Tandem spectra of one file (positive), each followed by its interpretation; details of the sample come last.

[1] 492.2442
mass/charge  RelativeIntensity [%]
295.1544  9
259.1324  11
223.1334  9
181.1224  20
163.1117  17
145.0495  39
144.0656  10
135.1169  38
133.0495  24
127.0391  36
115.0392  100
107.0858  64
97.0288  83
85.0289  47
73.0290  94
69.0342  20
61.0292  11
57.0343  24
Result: Likely formula C22H34O11 ([M+NH4]+, ion C22H38NO11+). Retention time: 337 s.
Annotated peaks: 57.0343 = C3H5O+; 61.0292 = C2H5O2+; 69.0342 = C4H5O+; 73.0290 = C3H5O2+; 85.0289 = C4H5O2+; 97.0288 = C5H5O2+; 107.0858 = C8H11+; 115.0392 = C5H7O3+; 127.0391 = C6H7O3+; 133.0495 = C5H9O4+; 135.1169 = C10H15+; 145.0495 = C6H9O4+; 163.1117 = C11H15O+; 181.1224 = C11H17O2+; 223.1334 = C13H19O3+; 259.1324 = C16H19O3+; 295.1544 = C16H23O5+

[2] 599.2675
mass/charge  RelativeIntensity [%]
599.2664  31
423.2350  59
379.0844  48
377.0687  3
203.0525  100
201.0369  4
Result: Likely formula C27H44O13 ([M+Na]+, ion C27H44NaO13+). Retention time: 337 s.
Annotated peaks: 201.0369 = C6H10NaO6+; 203.0525 = C6H12NaO6+; 379.0844 = C12H20NaO12+; 423.2350 = C21H36NaO7+; 599.2664 = C27H44NaO13+ (precursor)

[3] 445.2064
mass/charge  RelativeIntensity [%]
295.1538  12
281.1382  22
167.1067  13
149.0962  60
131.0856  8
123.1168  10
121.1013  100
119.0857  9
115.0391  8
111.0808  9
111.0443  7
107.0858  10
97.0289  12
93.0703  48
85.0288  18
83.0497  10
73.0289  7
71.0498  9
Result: Ion formula C21H33O10+; adduct and structure open. Retention time: 342 s.
Annotated peaks: 71.0498 = C4H7O+; 73.0289 = C3H5O2+; 83.0497 = C5H7O+; 85.0288 = C4H5O2+; 93.0703 = C7H9+; 97.0289 = C5H5O2+; 107.0858 = C8H11+; 111.0443 = C6H7O2+; 111.0808 = C7H11O+; 115.0391 = C5H7O3+; 119.0857 = C9H11+; 121.1013 = C9H13+; 123.1168 = C9H15+; 131.0856 = C10H11+; 149.0962 = C10H13O+; 167.1067 = C10H15O2+; 281.1382 = C15H21O5+; 295.1538 = C16H23O5+

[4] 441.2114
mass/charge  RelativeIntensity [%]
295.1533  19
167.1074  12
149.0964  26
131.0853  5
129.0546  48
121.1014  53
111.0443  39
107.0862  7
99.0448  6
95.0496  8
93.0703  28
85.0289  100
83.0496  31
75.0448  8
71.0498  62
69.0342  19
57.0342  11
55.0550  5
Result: Ion formula C22H33O9+; adduct and structure open. Retention time: 344 s.
Annotated peaks: 55.0550 = C4H7+; 57.0342 = C3H5O+; 69.0342 = C4H5O+; 71.0498 = C4H7O+; 75.0448 = C3H7O2+; 83.0496 = C5H7O+; 85.0289 = C4H5O2+; 93.0703 = C7H9+; 95.0496 = C6H7O+; 99.0448 = C5H7O2+; 107.0862 = C8H11+; 111.0443 = C6H7O2+; 121.1014 = C9H13+; 129.0546 = C6H9O3+; 131.0853 = C10H11+; 149.0964 = C10H13O+; 167.1074 = C10H15O2+; 295.1533 = C16H23O5+

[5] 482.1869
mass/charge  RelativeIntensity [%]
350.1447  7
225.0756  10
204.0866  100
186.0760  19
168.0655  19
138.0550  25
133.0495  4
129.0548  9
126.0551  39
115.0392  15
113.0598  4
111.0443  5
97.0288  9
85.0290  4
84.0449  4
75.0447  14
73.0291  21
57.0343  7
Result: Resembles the [M+H-H2O]+ spectrum of Glycan Le-A Trisaccharide (CC(=O)NC1C(O)OC(CO)C(OC2OC(C)C(O)C(O)C2O)C1OC1OC(CO)C(O)C(O)C1O, m/z 512.1974); the precursor differs by -CH2O. (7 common, 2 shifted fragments) Ion formula C19H32NO13+. The link is tentative. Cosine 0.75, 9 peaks. Retention time: 345 s.
Annotated peaks: 97.0288 = C5H5O2+; 111.0443 = C6H7O2+; 115.0392 = C5H7O3+; 126.0551 = C6H8NO2+; 138.0550 = C7H8NO2+; 168.0655 = C8H10NO3+; 186.0760 = C8H12NO4+; 204.0866 = C8H14NO5+

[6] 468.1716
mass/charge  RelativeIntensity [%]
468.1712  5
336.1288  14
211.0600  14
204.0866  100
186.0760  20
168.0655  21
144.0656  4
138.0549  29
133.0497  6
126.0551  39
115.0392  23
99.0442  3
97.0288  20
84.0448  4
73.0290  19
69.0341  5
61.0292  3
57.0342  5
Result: Ion formula C18H30NO13+; adduct and structure open. Class: Organooxygen compounds. Retention time: 348 s.
Annotated peaks: 57.0342 = C3H5O+; 69.0341 = C4H5O+; 73.0290 = C3H5O2+; 84.0448 = C4H6NO+; 97.0288 = C5H5O2+; 115.0392 = C5H7O3+; 126.0551 = C6H8NO2+; 133.0497 = C5H9O4+; 138.0549 = C7H8NO2+; 144.0656 = C6H10NO3+; 168.0655 = C8H10NO3+; 186.0760 = C8H12NO4+; 204.0866 = C8H14NO5+; 211.0600 = C10H11O5+; 336.1288 = C13H22NO9+; 468.1712 = C18H30NO13+ (precursor)

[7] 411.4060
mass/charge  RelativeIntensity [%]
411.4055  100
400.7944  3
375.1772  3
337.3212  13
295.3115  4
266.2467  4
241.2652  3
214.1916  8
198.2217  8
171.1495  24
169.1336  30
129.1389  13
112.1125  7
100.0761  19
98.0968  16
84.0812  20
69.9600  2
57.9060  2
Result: Likely formula C24H50N4O ([M+H]+, ion C24H51N4O+). Retention time: 366 s.
Annotated peaks: 84.0812 = C5H10N+; 98.0968 = C6H12N+; 100.0761 = C5H10NO+; 112.1125 = C7H14N+; 129.1389 = C7H17N2+; 169.1336 = C9H17N2O+; 171.1495 = C9H19N2O+; 198.2217 = C13H28N+; 214.1916 = C11H24N3O+; 241.2652 = C15H33N2+; 295.3115 = C19H39N2+; 337.3212 = C21H41N2O+; 411.4055 = C24H51N4O+ (precursor)
Possible structures for C24H50N4O [M+H]+ (probability): 8-undecyl-1,5,9,13-tetrazacycloheptadecan-6-one, CCCCCCCCCCCC1CC(=O)NCCCNCCCCNCCCN1: 0.24; other: 0.76

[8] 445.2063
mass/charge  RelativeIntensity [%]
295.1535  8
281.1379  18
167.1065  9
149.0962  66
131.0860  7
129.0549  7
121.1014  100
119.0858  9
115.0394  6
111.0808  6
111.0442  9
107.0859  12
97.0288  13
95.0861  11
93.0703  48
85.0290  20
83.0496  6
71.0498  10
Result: Ion formula C21H33O10+; adduct and structure open. Retention time: 367 s.
Annotated peaks: 71.0498 = C4H7O+; 83.0496 = C5H7O+; 85.0290 = C4H5O2+; 93.0703 = C7H9+; 95.0861 = C7H11+; 97.0288 = C5H5O2+; 107.0859 = C8H11+; 111.0442 = C6H7O2+; 111.0808 = C7H11O+; 115.0394 = C5H7O3+; 119.0858 = C9H11+; 121.1014 = C9H13+; 129.0549 = C6H9O3+; 131.0860 = C10H11+; 149.0962 = C10H13O+; 167.1065 = C10H15O2+; 281.1379 = C15H21O5+; 295.1535 = C16H23O5+

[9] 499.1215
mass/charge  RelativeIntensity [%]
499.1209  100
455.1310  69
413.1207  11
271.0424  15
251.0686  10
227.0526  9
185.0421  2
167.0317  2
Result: Likely formula C23H24O11 ([M+Na]+, ion C23H24NaO11+). Retention time: 368 s.
Annotated peaks: 227.0526 = C8H12NaO6+; 251.0686 = C14H12NaO3+; 271.0424 = C9H12NaO8+; 413.1207 = C20H22NaO8+; 455.1310 = C22H24NaO9+; 499.1209 = C23H24NaO11+ (precursor)
Possible structures for C23H24O11 [M+Na]+ (probability): O=C(O)CC(=O)OCC1OC(Oc2ccccc2COC(=O)c2ccccc2)C(O)C(O)C1O (in silico): 0.20; other: 0.80

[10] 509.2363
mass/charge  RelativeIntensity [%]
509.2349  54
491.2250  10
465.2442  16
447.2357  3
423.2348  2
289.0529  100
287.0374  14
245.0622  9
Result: Likely formula C24H38O10 ([M+Na]+, ion C24H38NaO10+). Retention time: 369 s.
Annotated peaks: 287.0374 = C9H12NaO9+; 289.0529 = C9H14NaO9+; 491.2250 = C24H36NaO9+; 509.2349 = C24H38NaO10+ (precursor)

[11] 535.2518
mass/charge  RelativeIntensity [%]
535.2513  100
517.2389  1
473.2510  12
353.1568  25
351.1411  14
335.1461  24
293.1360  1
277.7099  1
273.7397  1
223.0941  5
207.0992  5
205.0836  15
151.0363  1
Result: Likely formula C26H40O10 ([M+Na]+, ion C26H40NaO10+). Retention time: 371 s.
Annotated peaks: 205.0836 = C10H14NaO3+; 207.0992 = C10H16NaO3+; 223.0941 = C10H16NaO4+; 335.1461 = C16H24NaO6+; 351.1411 = C16H24NaO7+; 353.1568 = C16H26NaO7+; 473.2510 = C25H38NaO7+; 535.2513 = C26H40NaO10+ (precursor)

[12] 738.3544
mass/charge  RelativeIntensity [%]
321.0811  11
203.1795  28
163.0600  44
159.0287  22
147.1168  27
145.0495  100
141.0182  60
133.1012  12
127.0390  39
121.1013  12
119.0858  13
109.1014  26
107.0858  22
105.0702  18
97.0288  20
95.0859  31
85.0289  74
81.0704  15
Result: Likely formula C33H52O17 ([M+NH4]+, ion C33H56NO17+). Retention time: 376 s.
Annotated peaks: 81.0704 = C6H9+; 85.0289 = C4H5O2+; 95.0859 = C7H11+; 97.0288 = C5H5O2+; 105.0702 = C8H9+; 107.0858 = C8H11+; 109.1014 = C8H13+; 119.0858 = C9H11+; 121.1013 = C9H13+; 127.0390 = C6H7O3+; 133.1012 = C10H13+; 141.0182 = C6H5O4+; 145.0495 = C6H9O4+; 147.1168 = C11H15+; 159.0287 = C6H7O5+; 163.0600 = C6H11O5+; 203.1795 = C15H23+; 321.0811 = C12H17O10+

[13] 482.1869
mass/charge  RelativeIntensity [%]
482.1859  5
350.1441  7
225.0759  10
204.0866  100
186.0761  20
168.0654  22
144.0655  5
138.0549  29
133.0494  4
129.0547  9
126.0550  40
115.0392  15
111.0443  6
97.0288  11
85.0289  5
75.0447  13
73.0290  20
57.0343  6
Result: Level 3: related to the [M+H-H2O]+ ion of Glycan Le-A Trisaccharide, CC(=O)NC1C(O)OC(CO)C(OC2OC(C)C(O)C(O)C2O)C1OC1OC(CO)C(O)C(O)C1O, with -CH2O (-30.0106 Da). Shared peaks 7, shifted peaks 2. That gives C19H32NO13+. Treat the relationship as a lead only. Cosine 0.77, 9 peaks. Retention time: 381 s.
Annotated peaks: 97.0288 = C5H5O2+; 111.0443 = C6H7O2+; 115.0392 = C5H7O3+; 126.0550 = C6H8NO2+; 138.0549 = C7H8NO2+; 144.0655 = C6H10NO3+; 168.0654 = C8H10NO3+; 186.0761 = C8H12NO4+; 204.0866 = C8H14NO5+; 482.1859 = C19H32NO13+ (precursor)

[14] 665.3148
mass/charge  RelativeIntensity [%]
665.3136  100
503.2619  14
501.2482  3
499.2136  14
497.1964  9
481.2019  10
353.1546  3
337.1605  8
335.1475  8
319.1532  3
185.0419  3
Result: Likely formula C32H50O13 ([M+Na]+, ion C32H50NaO13+). Retention time: 383 s.
Annotated peaks: 185.0419 = C6H10NaO5+; 335.1475 = C16H24NaO6+; 337.1605 = C25H21O+; 353.1546 = C25H21O2+; 499.2136 = C22H36NaO11+; 501.2482 = C26H38NaO8+; 503.2619 = C26H40NaO8+; 665.3136 = C32H50NaO13+ (precursor)

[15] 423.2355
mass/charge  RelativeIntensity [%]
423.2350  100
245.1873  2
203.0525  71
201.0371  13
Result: Likely formula C21H36O7 ([M+Na]+, ion C21H36NaO7+). Retention time: 385 s.
Annotated peaks: 201.0371 = C6H10NaO6+; 203.0525 = C6H12NaO6+; 423.2350 = C21H36NaO7+ (precursor)

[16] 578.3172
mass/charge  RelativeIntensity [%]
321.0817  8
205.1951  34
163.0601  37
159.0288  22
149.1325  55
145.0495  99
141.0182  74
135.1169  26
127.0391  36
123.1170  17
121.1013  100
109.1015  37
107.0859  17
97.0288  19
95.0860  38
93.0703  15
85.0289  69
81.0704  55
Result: Likely formula C27H44O12 ([M+NH4]+, ion C27H48NO12+). Retention time: 389 s.
Annotated peaks: 81.0704 = C6H9+; 85.0289 = C4H5O2+; 93.0703 = C7H9+; 95.0860 = C7H11+; 97.0288 = C5H5O2+; 107.0859 = C8H11+; 109.1015 = C8H13+; 121.1013 = C9H13+; 123.1170 = C9H15+; 127.0391 = C6H7O3+; 135.1169 = C10H15+; 141.0182 = C6H5O4+; 145.0495 = C6H9O4+; 149.1325 = C11H17+; 159.0288 = C6H7O5+; 163.0601 = C6H11O5+; 205.1951 = C15H25+; 321.0817 = C12H17O10+

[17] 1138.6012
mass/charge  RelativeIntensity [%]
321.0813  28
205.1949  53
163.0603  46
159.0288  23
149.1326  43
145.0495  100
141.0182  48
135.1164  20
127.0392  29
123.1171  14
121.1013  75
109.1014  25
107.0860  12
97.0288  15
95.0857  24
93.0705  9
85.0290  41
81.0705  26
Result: Likely formula C54H88O24 ([M+NH4]+, ion C54H92NO24+). Class: Prenol lipids. Retention time: 389 s.
Annotated peaks: 81.0705 = C6H9+; 85.0290 = C4H5O2+; 93.0705 = C7H9+; 95.0857 = C7H11+; 97.0288 = C5H5O2+; 107.0860 = C8H11+; 109.1014 = C8H13+; 121.1013 = C9H13+; 123.1171 = C9H15+; 127.0392 = C6H7O3+; 135.1164 = C10H15+; 141.0182 = C6H5O4+; 145.0495 = C6H9O4+; 149.1326 = C11H17+; 159.0288 = C6H7O5+; 163.0603 = C6H11O5+; 205.1949 = C15H25+; 321.0813 = C12H17O10+
Possible structures for C54H88O24 [M+NH4]+ (probability): Camellioside D, CC1(C)CCC2(CO)C(O)CC3(C)C(=CCC4C5(C)CCC(OC6OC(C(=O)O)C(O)C(OC7OC(CO)C(O)C(O)C7OC7OC(CO)C(O)C(O)C7O)C6OC6OC(CO)C(O)C(O)C6O)C(C)(C)C5CCC43C)C2C1: 0.13; CC1(CO)CCC2(C(=O)OC3OC(CO)C(O)C(O)C3O)CCC3(C)C(=CCC4C5(C)CCC(OC6OC(CO)C(OC7OC(CO)C(O)C(O)C7O)C(OC7OC(CO)C(O)C(O)C7O)C6O)C(C)(C)C5CCC43C)C2C1: 0.04; other: 0.83

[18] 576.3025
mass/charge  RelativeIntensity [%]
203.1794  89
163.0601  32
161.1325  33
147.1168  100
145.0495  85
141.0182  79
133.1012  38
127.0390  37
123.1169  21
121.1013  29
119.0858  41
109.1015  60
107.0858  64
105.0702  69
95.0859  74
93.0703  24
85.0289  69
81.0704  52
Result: Likely formula C27H42O12 ([M+NH4]+, ion C27H46NO12+). Retention time: 389 s.
Annotated peaks: 81.0704 = C6H9+; 85.0289 = C4H5O2+; 93.0703 = C7H9+; 95.0859 = C7H11+; 105.0702 = C8H9+; 107.0858 = C8H11+; 109.1015 = C8H13+; 119.0858 = C9H11+; 121.1013 = C9H13+; 123.1169 = C9H15+; 127.0390 = C6H7O3+; 133.1012 = C10H13+; 141.0182 = C6H5O4+; 145.0495 = C6H9O4+; 147.1168 = C11H15+; 161.1325 = C12H17+; 163.0601 = C6H11O5+; 203.1794 = C15H23+

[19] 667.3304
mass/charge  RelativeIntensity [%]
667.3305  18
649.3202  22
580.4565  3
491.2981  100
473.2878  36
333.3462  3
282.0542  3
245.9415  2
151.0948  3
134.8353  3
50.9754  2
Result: Ion formula C32H52NaO13+; adduct and structure open. Retention time: 391 s.
Annotated peaks: 473.2878 = C26H42NaO6+; 491.2981 = C26H44NaO7+; 649.3202 = C32H50NaO12+; 667.3305 = C32H52NaO13+ (precursor)

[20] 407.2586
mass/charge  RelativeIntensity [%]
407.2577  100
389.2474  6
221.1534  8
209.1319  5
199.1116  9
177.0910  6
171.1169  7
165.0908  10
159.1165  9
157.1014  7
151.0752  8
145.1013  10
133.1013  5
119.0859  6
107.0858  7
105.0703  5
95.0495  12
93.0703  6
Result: Ion formula probably C27H35O3+. Retention time: 393 s.
Annotated peaks: 93.0703 = C7H9+; 95.0495 = C6H7O+; 105.0703 = C8H9+; 107.0858 = C8H11+; 119.0859 = C9H11+; 133.1013 = C10H13+; 145.1013 = C11H13+; 151.0752 = C9H11O2+; 157.1014 = C12H13+; 159.1165 = C12H15+; 165.0908 = C10H13O2+; 171.1169 = C13H15+; 177.0910 = C11H13O2+; 199.1116 = C14H15O+; 209.1319 = C16H17+; 221.1534 = C14H21O2+; 389.2474 = C27H33O2+; 407.2577 = C27H35O3+ (precursor)

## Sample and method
Organism or sample type: Albizia julibrissin
Mass spectrometer: Orbitrap Fusion
Study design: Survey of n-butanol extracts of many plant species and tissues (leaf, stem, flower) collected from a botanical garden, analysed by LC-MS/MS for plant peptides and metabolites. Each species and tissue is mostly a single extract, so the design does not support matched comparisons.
Setting: botanical garden, adult live plants
Material: leaf
Dataset: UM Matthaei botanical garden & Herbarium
